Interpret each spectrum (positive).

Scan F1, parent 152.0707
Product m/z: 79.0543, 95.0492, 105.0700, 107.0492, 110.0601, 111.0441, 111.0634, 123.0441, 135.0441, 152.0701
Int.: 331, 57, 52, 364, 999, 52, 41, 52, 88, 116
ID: Ion formula C8H10NO2+; adduct and structure open. Observed at 2.1 min.
Peak assignments: 79.0543 = C6H7+ (loss of C2H3NO2) | 95.0492 = C6H7O+ (loss of C2H3NO) | 107.0492 = C7H7O+ (loss of CH3NO) | 110.0601 = C6H8NO+ (loss of C2H2O) | 111.0441 = C6H7O2+ (loss of C2H3N) | 123.0441 = C7H7O2+ (loss of CH3N) | 135.0441 = C8H7O2+ (loss of NH3) | 152.0701 = C8H10NO2+ (precursor)

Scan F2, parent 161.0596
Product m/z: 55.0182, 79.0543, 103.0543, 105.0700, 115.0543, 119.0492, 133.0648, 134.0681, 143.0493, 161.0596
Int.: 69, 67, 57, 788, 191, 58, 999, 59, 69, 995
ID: Ion formula C10H9O2+; adduct and structure open. Observed at 2.1 min.
Peak assignments: 55.0182 = C3H3O+ (loss of C7H6O) | 79.0543 = C6H7+ (loss of C4H2O2) | 103.0543 = C8H7+ (loss of C2H2O2) | 105.0700 = C8H9+ (loss of C2O2) | 115.0543 = C9H7+ (loss of CH2O2) | 119.0492 = C8H7O+ (loss of C2H2O) | 133.0648 = C9H9O+ (loss of CO) | 143.0493 = C10H7O+ (loss of H2O) | 161.0596 = C10H9O2+ (precursor)

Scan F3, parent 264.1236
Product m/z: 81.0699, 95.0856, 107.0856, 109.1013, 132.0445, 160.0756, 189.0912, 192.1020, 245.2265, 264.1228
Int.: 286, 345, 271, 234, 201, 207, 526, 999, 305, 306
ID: Ion formula C14H18NO4+; adduct and structure open. Observed at 2.0 min.
Peak assignments: 81.0699 = C6H9+ (loss of C8H9NO4) | 95.0856 = C7H11+ (loss of C7H7NO4) | 107.0856 = C8H11+ (loss of C6H7NO4) | 109.1013 = C8H13+ (loss of C6H5NO4) | 132.0445 = C8H6NO+ (loss of C6H12O3) | 160.0756 = C10H10NO+ (loss of C4H8O3) | 189.0912 = C12H13O2+ (loss of C2H5NO2) | 192.1020 = C11H14NO2+ (loss of C3H4O2) | 264.1228 = C14H18NO4+ (precursor)

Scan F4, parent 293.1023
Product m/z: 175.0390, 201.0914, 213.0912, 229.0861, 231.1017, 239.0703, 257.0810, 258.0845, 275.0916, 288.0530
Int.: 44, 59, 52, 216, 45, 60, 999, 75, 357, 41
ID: [M+H]+, C15H16O6, COc1cc(O)c2c(c1)C1=CC(O)C(O)CC1(C)OC2=O, Altenuene [level 2] Isomers are not excluded. Observed at 2.1 min.
Peak assignments: 201.0914 = C13H13O2+ (loss of C2H4O4) | 213.0912 = C14H13O2+ (loss of CH4O4) | 229.0861 = C14H13O3+ (loss of CH2O2 + H2O) | 231.1017 = C14H15O3+ (loss of CH2O3) | 239.0703 = C15H11O3+ (loss of 3 H2O) | 257.0810 = C15H13O4+ (loss of 2 H2O) | 275.0916 = C15H15O5+ (loss of H2O)

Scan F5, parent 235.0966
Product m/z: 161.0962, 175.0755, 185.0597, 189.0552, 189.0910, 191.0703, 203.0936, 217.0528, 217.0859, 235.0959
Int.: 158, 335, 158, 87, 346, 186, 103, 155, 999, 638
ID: C13H15O4+; most likely C13H14O4 as [M+H]+. No structure assigned. Observed at 2.0 min.
Peak assignments: 161.0962 = C11H13O+ (loss of C2H2O3) | 175.0755 = C11H11O2+ (loss of C2H4O2) | 185.0597 = C12H9O2+ (loss of CH6O2) | 189.0552 = C11H9O3+ (loss of C2H6O) | 189.0910 = C12H13O2+ (loss of CH2O2) | 191.0703 = C11H11O3+ (loss of C2H4O) | 217.0859 = C13H13O3+ (loss of H2O) | 235.0959 = C13H15O4+ (precursor)

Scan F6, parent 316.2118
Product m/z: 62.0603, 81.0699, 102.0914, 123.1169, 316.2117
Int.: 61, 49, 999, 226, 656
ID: C16H30NO5+; most likely C16H29NO5 as [M+H]+. No structure assigned. Likely class: Fatty Acyls. Observed at 2.0 min.
Possible structures for C16H29NO5 [M+H]+ (probability): COC(=O)CCC(=O)OCCN1C(C)(C)CC(O)CC1(C)C: 0.11 | CC1(C)CC(OC(=O)CCCC(=O)O)CC(C)(C)N1CCO (in silico): 0.03 | COC(=O)CCC(=O)OC1CC(C)(C)N(CCO)C(C)(C)C1 (in silico): 0.03 | not listed: 0.83
Peak assignments: 62.0603 = C2H8NO+ | 81.0699 = C6H9+ | 102.0914 = C5H12NO+ | 123.1169 = C9H15+ (loss of C7H15NO5) | 316.2117 = C16H30NO5+ (precursor)

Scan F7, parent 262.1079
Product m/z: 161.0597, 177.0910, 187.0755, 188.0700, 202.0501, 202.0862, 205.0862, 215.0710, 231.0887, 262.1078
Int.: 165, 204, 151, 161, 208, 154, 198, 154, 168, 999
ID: Level 4: C14H15NO4 | [M+H]+. Observed at 2.0 min.
Peak assignments: 161.0597 = C10H9O2+ (loss of C4H7NO2) | 177.0910 = C11H13O2+ (loss of C3H3NO2) | 187.0755 = C12H11O2+ (loss of C2H5NO2) | 188.0700 = C11H10NO2+ (loss of C3H6O2) | 202.0501 = C11H8NO3+ (loss of C3H8O) | 202.0862 = C12H12NO2+ (loss of C2H4O2) | 205.0862 = C12H13O3+ (loss of C2H3NO) | 215.0710 = C13H11O3+ (loss of CH5NO) | 231.0887 = C13H13NO3+• | 262.1078 = C14H16NO4+ (precursor)

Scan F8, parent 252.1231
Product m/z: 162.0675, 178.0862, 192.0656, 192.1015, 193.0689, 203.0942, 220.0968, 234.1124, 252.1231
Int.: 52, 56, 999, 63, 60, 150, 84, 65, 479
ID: Ion formula C13H18NO4+; adduct and structure open. Observed at 2.1 min.
Peak assignments: 178.0862 = C10H12NO2+ (loss of C3H6O2) | 192.0656 = C10H10NO3+ (loss of C3H8O) | 192.1015 = C11H14NO2+ (loss of C2H4O2) | 203.0942 = C12H13NO2+• | 220.0968 = C12H14NO3+ (loss of CH4O) | 234.1124 = C13H16NO3+ (loss of H2O) | 252.1231 = C13H18NO4+ (precursor)

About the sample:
Sample origin: Alternaria
Mass spectrometer: Q Exactive
Study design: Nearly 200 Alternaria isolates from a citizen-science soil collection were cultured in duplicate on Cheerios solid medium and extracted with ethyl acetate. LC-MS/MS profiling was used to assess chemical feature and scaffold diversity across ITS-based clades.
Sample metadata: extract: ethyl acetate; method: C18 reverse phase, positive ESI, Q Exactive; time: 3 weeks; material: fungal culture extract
Study: Chemical and Genetic Fungal Diversity
Repository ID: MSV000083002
